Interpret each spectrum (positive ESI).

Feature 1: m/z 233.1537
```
105.0335; 8 C7H5O+
119.0858; 6 C9H11+
121.0646; 7 C8H9O+
131.0854; 7 C10H11+
133.1013; 5 C10H13+
145.1012; 8 C11H13+
149.0961; 7 C10H13O+
159.0804; 12 C11H11O+
159.1175; 8 C12H15+
173.0965; 8 C12H13O+
173.1324; 6 C13H17+
187.1117; 6 C13H15O+
189.1272; 6 C13H17O+
191.1432; 5 C13H19O+
205.1226; 11 C13H17O2+
215.1072; 6
215.1429; 8 C15H19O+
233.1537; 100 precursor
```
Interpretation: Ion formula C15H21O2+; adduct and structure open. Eluted at 495 s.

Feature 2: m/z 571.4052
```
85.0652; 3
87.0444; 4 C4H7O2+
87.0804; 3
89.0598; 29 C4H9O2+
97.0653; 3
99.0807; 3
101.0597; 24 C5H9O2+
103.0755; 100 C5H11O2+
115.0756; 15 C6H11O2+
117.0911; 37 C6H13O2+
131.0706; 3
147.1019; 14 C7H15O3+
161.1174; 30 C8H17O3+
175.1333; 11 C9H19O3+
205.1446; 4
219.1595; 5 C11H23O4+
447.3487; 14
448.3488; 3
```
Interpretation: Likely formula C28H58O11 ([M+H]+, ion C28H59O11+). Class: Organooxygen compounds. Eluted at 466 s.
Structure candidates for C28H58O11 [M+H]+, most likely first: COCC(O)COC(C)COC(C)COC(C)COC(C)COC(C)COC(C)COC(C)COC(C)CO 0.09; CC(CO)OCC(C)OCC(C)OCC(C)OCC(C)OCC(C)OCC(C)OCC(C)OCCOCCO (in silico) 0.04; other 0.87

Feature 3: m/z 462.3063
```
87.0442; 27 C4H7O2+
89.0598; 17 C4H9O2+
91.0543; 100 C7H7+
101.0599; 5 C5H9O2+
115.0755; 10 C6H11O2+
117.0911; 2
119.0856; 3
131.0704; 11 C6H11O3+
133.0860; 13 C6H13O3+
149.0594; 2
151.0967; 7 C6H15O4+
175.0968; 4 C8H15O4+
177.1124; 2
239.1480; 3
329.1959; 10 C17H29O6+
387.2391; 3
445.2794; 3
447.3476; 2
```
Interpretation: Likely formula C23H40O8 ([M+NH4]+, ion C23H44NO8+). Class: Benzene and substituted derivatives. Eluted at 463 s.

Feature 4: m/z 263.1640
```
107.0857; 7 C8H11+
109.0649; 5 C7H9O+
119.0857; 7 C9H11+
121.1012; 5 C9H13+
133.1013; 7 C10H13+
137.0961; 5 C9H13O+
143.0862; 6 C11H11+
147.0809; 6 C10H11O+
159.1169; 5 C12H15+
161.0963; 9 C11H13O+
185.1324; 6 C14H17+
189.0910; 8 C12H13O2+
203.1432; 8 C14H19O+
217.1588; 5 C15H21O+
227.1430; 5 C16H19O+
231.1004; 5
245.1535; 12 C16H21O2+
263.1630; 100 precursor
```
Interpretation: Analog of Damsin (C=C1C(=O)OC2C1CCC(C)C1CCC(=O)C12C); mass difference +14.0157, +CH2. So [M+H]+ of C16H22O3. The scaffold is a hypothesis. Eluted at 499 s.

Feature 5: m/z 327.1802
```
81.0701; 4 C6H9+
83.0494; 11 C5H7O+
95.0856; 14 C7H11+
96.0890; 6
97.0649; 32 C6H9O+
107.0856; 6 C8H11+
123.0806; 4 C8H11O+
149.0598; 4 C9H9O2+
167.1078; 5
193.0864; 7 C11H13O3+
207.1017; 12 C12H15O3+
235.0965; 10
253.1071; 11 C13H17O5+
263.1642; 100 C16H23O3+
281.1748; 4 C16H25O4+
291.1588; 31 C17H23O4+
309.1692; 44 C17H25O5+
327.1843; 21 precursor
```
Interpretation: Ion formula C17H27O6+; adduct and structure open. Eluted at 451 s.

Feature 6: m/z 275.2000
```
81.0702; 20 C6H9+
93.0699; 38 C7H9+
95.0492; 100 C6H7O+
105.0699; 21 C8H9+
107.0856; 23 C8H11+
109.1012; 26 C8H13+
119.0855; 35 C9H11+
121.1013; 22 C9H13+
123.0807; 38 C8H11O+
133.1010; 28 C10H13+
157.1014; 20 C12H13+
159.1171; 32 C12H15+
161.0961; 31 C11H13O+
201.1278; 20 C14H17O+
215.1432; 24 C15H19O+
217.1588; 23 C15H21O+
257.1533; 23
275.2004; 45 precursor
```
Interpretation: Ion formula C18H27O2+; adduct and structure open. Eluted at 493 s.
Structure candidates for C18H26O2 [M+H]+, most likely first: CC(=O)C=CC=C(C)C=CC1=C(C)C(O)CCC1(C)C 0.19; CC(=O)C=CC=C(C)C=CC1C(C)=CC(O)CC1(C)C 0.10; CC(=O)C=CC=C(C)C=CC12OC1(C)CCCC2(C)C 0.04; other 0.67

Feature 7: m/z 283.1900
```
91.0543; 22 C7H7+
95.0856; 8 C7H11+
97.0649; 8 C6H9O+
99.0442; 100 C5H7O2+
107.0857; 8 C8H11+
109.1012; 7 C8H13+
115.0756; 8 C6H11O2+
119.0858; 6 C9H11+
121.1013; 11 C9H13+
133.1013; 9 C10H13+
135.1169; 9 C10H15+
147.1169; 6 C11H15+
155.1071; 7 C9H15O2+
167.1436; 6 C11H19O+
191.1431; 9 C13H19O+
205.1227; 6 C13H17O2+
205.1598; 6 C14H21O+
233.1540; 9 C15H21O2+
```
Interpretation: Likely formula C16H26O4 ([M+H]+, ion C16H27O4+). Eluted at 494 s.

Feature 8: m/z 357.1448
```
120.0446; 2
150.0916; 8 C9H12NO+
188.0344; 100 C10H6NO3+
205.1199; 2
206.0450; 22 C10H8NO4+
220.0609; 5 C11H10NO4+
269.1281; 2
297.1228; 6 C17H17N2O3+
325.1184; 41 C18H17N2O4+
343.1291; 3
```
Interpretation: Best ion formula, uncertain: C19H21N2O5+. Eluted at 495 s.

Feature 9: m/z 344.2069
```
87.0442; 18 C4H7O2+
89.0598; 8 C4H9O2+
91.0543; 100 C7H7+
117.0547; 9 C5H9O3+
131.0704; 48 C6H11O3+
149.0810; 11 C6H13O4+
157.0859; 2
197.0808; 2
223.1330; 2
263.1643; 2
303.1558; 2
327.1805; 2
```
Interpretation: Ion formula C17H30NO6+; adduct and structure open. Class: Benzene and substituted derivatives. Eluted at 502 s.

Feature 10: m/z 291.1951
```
107.0856; 15 C8H11+
121.1012; 10 C9H13+
123.0442; 10 C7H7O2+
145.1016; 12 C11H13+
147.1170; 12 C11H15+
149.0961; 8 C10H13O+
151.0758; 7 C9H11O2+
159.1170; 10 C12H15+
171.1170; 10 C13H15+
179.1065; 13 C11H15O2+
189.1275; 13 C13H17O+
213.1637; 14 C16H21+
215.1436; 10 C15H19O+
231.1744; 24 C16H23O+
233.1539; 7 C15H21O2+
255.1742; 11 C18H23O+
273.1849; 19 C18H25O2+
291.1951; 100 precursor
```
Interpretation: Ion formula C18H27O3+; adduct and structure open. Eluted at 474 s.

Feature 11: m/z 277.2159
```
83.0857; 6 C6H11+
85.0649; 47 C5H9O+
95.0856; 10 C7H11+
99.0805; 100 C6H11O+
105.0699; 7 C8H9+
111.0804; 6 C7H11O+
119.0855; 12 C9H11+
121.1012; 10 C9H13+
133.1011; 7 C10H13+
147.1170; 12 C11H15+
159.1170; 7 C12H15+
165.1274; 7 C11H17O+
179.1433; 6 C12H19O+
185.1325; 6
199.1482; 6 C15H19+
201.1640; 8 C15H21+
259.2050; 8 C18H27O+
277.2162; 13 precursor
```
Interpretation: Ion formula C18H29O2+; adduct and structure open. Eluted at 492 s.

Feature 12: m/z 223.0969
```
81.0701; 7 C6H9+
95.0492; 15 C6H7O+
95.0856; 4 C7H11+
99.0441; 100 C5H7O2+
105.0700; 4
107.0856; 12 C8H11+
109.0649; 4
109.1013; 5 C8H13+
121.1012; 6 C9H13+
123.1169; 8 C9H15+
145.1013; 7 C11H13+
147.1169; 14
161.1326; 4
163.1120; 4
163.1483; 23
187.1482; 6
191.0703; 4
205.1589; 12
```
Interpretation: Likely formula C12H14O4 ([M+H]+, ion C12H15O4+). Eluted at 459 s.

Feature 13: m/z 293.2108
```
81.0701; 16 C6H9+
95.0492; 31 C6H7O+
95.0856; 40 C7H11+
109.1013; 25 C8H13+
113.0962; 31 C7H13O+
119.0857; 24 C9H11+
121.1012; 23 C9H13+
123.0804; 23 C8H11O+
133.1012; 18 C10H13+
137.0960; 23 C9H13O+
149.0964; 45 C10H13O+
159.1166; 19 C12H15+
161.0961; 18 C11H13O+
173.1324; 17 C13H17+
219.1383; 42 C14H19O2+
237.1493; 18 C14H21O3+
275.2004; 70 C18H27O2+
293.2106; 100 precursor
```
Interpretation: Ion formula C18H29O3+; adduct and structure open. Eluted at 481 s.

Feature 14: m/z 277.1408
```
81.0702; 4 C6H9+
85.0649; 8 C5H9O+
99.0805; 14 C6H11O+
105.0701; 5 C8H9+
107.0858; 7 C8H11+
109.0649; 9 C7H9O+
119.0857; 6 C9H11+
121.1012; 8 C9H13+
125.0963; 6 C8H13O+
133.1015; 8 C10H13+
145.1011; 5 C11H13+
147.1170; 8 C11H15+
157.1016; 5 C12H13+
171.1171; 5 C13H15+
217.1236; 8
259.1353; 7
259.1689; 6
277.1413; 100 precursor
```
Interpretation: Ion formula C14H22NaO4+; adduct and structure open. Another ion of the same compound would help confirm this. Eluted at 453 s.

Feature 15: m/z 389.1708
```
107.0856; 3
185.1079; 3
199.1237; 5 C13H15N2+
200.0944; 5
213.1036; 6
220.0243; 4 C10H6NO5+
227.1183; 13 C14H15N2O+
241.0980; 6 C14H13N2O2+
255.1129; 81 C15H15N2O2+
283.1074; 47 C16H15N2O3+
287.1388; 100 C16H19N2O3+
297.1223; 6
315.1330; 28
325.1185; 4
329.1491; 35 C18H21N2O4+
357.1427; 14
361.1763; 42 C19H25N2O5+
371.2207; 5
```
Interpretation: Likely formula C20H24N2O6 ([M+H]+, ion C20H25N2O6+). Eluted at 461 s.

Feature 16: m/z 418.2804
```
87.0442; 17 C4H7O2+
89.0598; 15 C4H9O2+
91.0543; 100 C7H7+
101.0598; 4 C5H9O2+
107.0704; 6 C4H11O3+
115.0755; 10 C6H11O2+
119.0855; 4
131.0857; 4 C10H11+
133.0862; 4 C6H13O3+
149.0600; 3
175.0965; 6 C8H15O4+
194.0500; 3
250.1121; 4
285.1697; 9 C15H25O5+
286.0893; 3
306.2064; 3
370.2776; 4
401.2557; 4
```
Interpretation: Likely formula C21H36O7 ([M+NH4]+, ion C21H40NO7+). Class: Benzene and substituted derivatives. Eluted at 457 s.

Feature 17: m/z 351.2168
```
107.0855; 3
119.0854; 2
123.0803; 3
149.0967; 4
151.0755; 3
161.0968; 4 C11H13O+
175.1125; 6 C12H15O+
179.0702; 3
189.1278; 4 C13H17O+
203.1432; 8 C14H19O+
207.1381; 5 C13H19O2+
215.1434; 23 C15H19O+
217.1225; 3
233.1537; 10 C15H21O2+
235.1331; 100 C14H19O3+
315.1961; 3
333.2055; 3
351.2165; 46 precursor
```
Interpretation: Ion formula C20H31O5+; adduct and structure open. Eluted at 481 s.

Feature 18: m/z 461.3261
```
81.0700; 4 C6H9+
93.0697; 7 C7H9+
95.0490; 4 C6H7O+
95.0855; 18 C7H11+
109.1013; 11 C8H13+
121.1010; 9 C9H13+
123.0802; 8 C8H11O+
137.0962; 76 C9H13O+
145.1010; 6 C11H13+
211.1484; 9 C16H19+
229.1587; 6 C16H21O+
251.1794; 39 C19H23+
269.1899; 100 C19H25O+
287.2003; 24 C19H27O2+
305.2108; 34 C19H29O3+
379.2483; 7 C22H35O5+
407.2933; 4 C28H39O2+
443.3159; 7 C28H43O4+
```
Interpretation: Ion formula C28H45O5+; adduct and structure open. Eluted at 497 s.

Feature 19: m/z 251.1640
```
105.0699; 3 C8H9+
119.0855; 2 C9H11+
131.0855; 1 C10H11+
145.1013; 5 C11H13+
147.1169; 20 C11H15+
149.0962; 2 C10H13O+
157.1013; 10 C12H13+
163.1118; 4 C11H15O+
173.1326; 2 C13H17+
175.1118; 27 C12H15O+
187.1482; 6 C14H19+
189.1641; 1 C14H21+
191.1432; 2 C13H19O+
197.1325; 8 C15H17+
205.1588; 21 C14H21O+
215.1433; 13 C15H19O+
233.1538; 11 C15H21O2+
251.1642; 100 precursor
```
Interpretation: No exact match. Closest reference: parthenolide, C=C1C(=O)OC2C1CCC(C)=CCCC1(C)OC21 ([M+H]+ 249.1485), shifted by +2.0157 (+H2). Ion C15H23O3+, neutral C15H22O3. The formula is firmer than the structure. Eluted at 499 s.

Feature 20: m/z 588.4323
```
87.0441; 7 C4H7O2+
89.0598; 30 C4H9O2+
99.0808; 6 C6H11O+
101.0599; 31 C5H9O2+
103.0755; 100 C5H11O2+
115.0755; 22 C6H11O2+
117.0911; 71 C6H13O2+
131.0705; 7 C6H11O3+
133.0861; 6 C6H13O3+
147.1016; 16 C7H15O3+
161.1174; 41 C8H17O3+
166.1228; 15 C10H16NO+
175.1331; 23 C9H19O3+
205.1436; 9 C10H21O4+
219.1596; 22 C11H23O4+
277.2009; 6 C14H29O5+
447.3469; 14
448.3513; 5
```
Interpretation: Likely formula C28H58O11 ([M+NH4]+, ion C28H62NO11+). Class: Organooxygen compounds. Eluted at 463 s.

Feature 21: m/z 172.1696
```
107.9505; 1
116.1071; 18 C6H14NO+
125.9608; 1
130.1591; 18 C8H20N+
130.9665; 2
148.9772; 4
172.1697; 100 precursor
```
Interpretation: Likely formula C10H21NO ([M+H]+, ion C10H22NO+). Class: Carboxylic acids and derivatives. Eluted at 501 s.
Structure candidates for C10H21NO [M+H]+, most likely first: N,N-Dibutylacetamide, CCCCN(CCCC)C(C)=O 0.17; other 0.83

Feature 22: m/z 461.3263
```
81.0704; 6 C6H9+
95.0856; 14 C7H11+
107.0855; 7 C8H11+
109.1013; 8 C8H13+
111.0806; 18 C7H11O+
121.1016; 4 C9H13+
133.1016; 4 C10H13+
137.0961; 18 C9H13O+
147.1171; 8 C11H15+
155.1066; 15 C9H15O2+
157.1019; 5 C12H13+
173.1175; 17 C9H17O3+
175.1122; 4 C12H15O+
251.1794; 28 C19H23+
269.1899; 92 C19H25O+
287.2003; 100 C19H27O2+
323.2378; 5
359.2587; 4
```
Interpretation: Ion formula C28H45O5+; adduct and structure open. Eluted at 473 s.

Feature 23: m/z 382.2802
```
81.0704; 1
87.0442; 100 C4H7O2+
89.0597; 4
95.0852; 2
101.0598; 7 C5H9O2+
109.0650; 2
111.1171; 8 C8H15+
119.0857; 2
131.0704; 23 C6H11O3+
133.0859; 4 C6H13O3+
177.1279; 2
195.1228; 6 C8H19O5+
219.1229; 32
237.1334; 12 C10H21O6+
273.1447; 1
341.1709; 2
347.1848; 2
365.2531; 6 C18H37O7+
```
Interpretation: Likely formula C18H36O7 ([M+NH4]+, ion C18H40NO7+). Eluted at 494 s.

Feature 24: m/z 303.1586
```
81.0702; 7 C6H9+
107.0856; 8 C8H11+
119.0858; 8 C9H11+
149.0601; 11 C9H9O2+
151.0394; 7 C8H7O3+
159.0805; 9 C11H11O+
171.1173; 8 C13H15+
177.0912; 9 C11H13O2+
187.0758; 28 C12H11O2+
205.0865; 10 C12H13O3+
217.0862; 10 C13H13O3+
225.1276; 11 C16H17O+
243.1380; 21 C16H19O2+
247.0966; 58 C14H15O4+
257.1539; 8 C17H21O2+
267.1379; 20 C18H19O2+
285.1489; 74 C18H21O3+
303.1578; 100 precursor
```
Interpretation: Ion formula C18H23O4+; adduct and structure open. Eluted at 456 s.

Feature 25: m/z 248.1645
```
110.0600; 3 C6H8NO+
120.0810; 3 C8H10N+
124.0758; 2
132.0807; 2
144.0809; 2
146.0967; 2
148.0760; 5 C9H10NO+
150.0914; 2
157.0888; 2
158.0965; 6 C11H12N+
159.1046; 2
172.1123; 17 C12H14N+
186.1277; 4 C13H16N+
188.1432; 2
198.1279; 5 C14H16N+
212.1438; 5 C15H18N+
230.1543; 64 C15H20NO+
248.1646; 100 precursor
```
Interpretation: Likely formula C15H21NO2 ([M+H]+, ion C15H22NO2+). Eluted at 473 s.

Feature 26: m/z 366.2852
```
81.0701; 13 C6H9+
87.0444; 4
97.0649; 7 C6H9O+
99.0806; 38 C6H11O+
101.0962; 12 C6H13O+
115.0755; 33 C6H11O2+
117.0911; 20 C6H13O2+
157.1226; 100 C9H17O2+
175.1330; 9 C9H19O3+
193.1434; 2
215.1643; 5
233.1750; 3
349.2590; 28 C18H37O6+
```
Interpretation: Likely formula C18H36O6 ([M+NH4]+, ion C18H40NO6+). Eluted at 499 s.
Structure candidates for C18H36O6 [M+NH4]+, most likely first: C=CCOCC(C)OCC(C)OCC(C)OCC(C)OCC(C)O 0.17; CC1COC(C)COC(C)COC(C)COC(C)COC(C)CO1 0.11; 1,5,9,13,17,21-hexaoxacyclotetracosane, C1COCCCOCCCOCCCOCCCOCCCOC1 0.07; C=CCOC(C)COC(C)COC(C)COC(C)COC(C)CO 0.04; other 0.61

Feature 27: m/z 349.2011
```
81.0700; 9 C6H9+
101.0597; 10 C5H9O2+
107.0857; 14 C8H11+
109.0649; 35 C7H9O+
123.0805; 16 C8H11O+
125.0599; 14 C7H9O2+
151.0755; 29 C9H11O2+
163.1119; 71 C11H15O+
167.0705; 54 C9H11O3+
181.1226; 35 C11H17O2+
191.1064; 12 C12H15O2+
205.1227; 14 C13H17O2+
206.1306; 15 C13H18O2+•
209.1172; 18 C12H17O3+
223.1329; 21 C13H19O3+
224.1412; 64 C13H20O3+•
331.1902; 17 C20H27O4+
349.2001; 100 precursor
```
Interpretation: Ion formula C20H29O5+; adduct and structure open. Eluted at 447 s.

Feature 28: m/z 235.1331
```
105.0701; 34 C8H9+
119.0857; 45 C9H11+
121.1015; 28 C9H13+
123.0805; 48 C8H11O+
133.1014; 37 C10H13+
147.0806; 28 C10H11O+
147.1170; 45 C11H15+
157.1017; 32 C12H13+
159.1171; 33 C12H15+
161.0964; 43 C11H13O+
171.1169; 33 C13H15+
175.0758; 28 C11H11O2+
175.1117; 58 C12H15O+
179.1068; 45 C11H15O2+
189.1275; 62 C13H17O+
217.1230; 79 C14H17O2+
217.1584; 65
235.1330; 100 precursor
```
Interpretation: Ion formula C14H19O3+; adduct and structure open. Eluted at 459 s.

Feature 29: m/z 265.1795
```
81.0700; 8 C6H9+
95.0856; 7 C7H11+
105.0701; 10 C8H9+
107.0856; 13 C8H11+
119.0856; 9 C9H11+
131.0856; 18 C10H11+
133.1013; 14 C10H13+
135.0805; 11 C9H11O+
145.1013; 26 C11H13+
147.1169; 8 C11H15+
159.1171; 7 C12H15+
187.1483; 53 C14H19+
205.1229; 8 C13H17O2+
205.1589; 28 C14H21O+
215.1433; 14 C15H19O+
233.1539; 16 C15H21O2+
247.1695; 10 C16H23O2+
265.1797; 100 precursor
```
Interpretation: Ion formula C16H25O3+; adduct and structure open. Eluted at 471 s.

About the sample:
Source: Pseudo-nitzschia delicatissima
Acquired on: Q-Exactive
Sample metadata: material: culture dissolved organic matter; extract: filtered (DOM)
Study: Pseudonitzschia Metabolomes
Keywords: Pseudonitzschia, DOM, Non-targted metabolomics
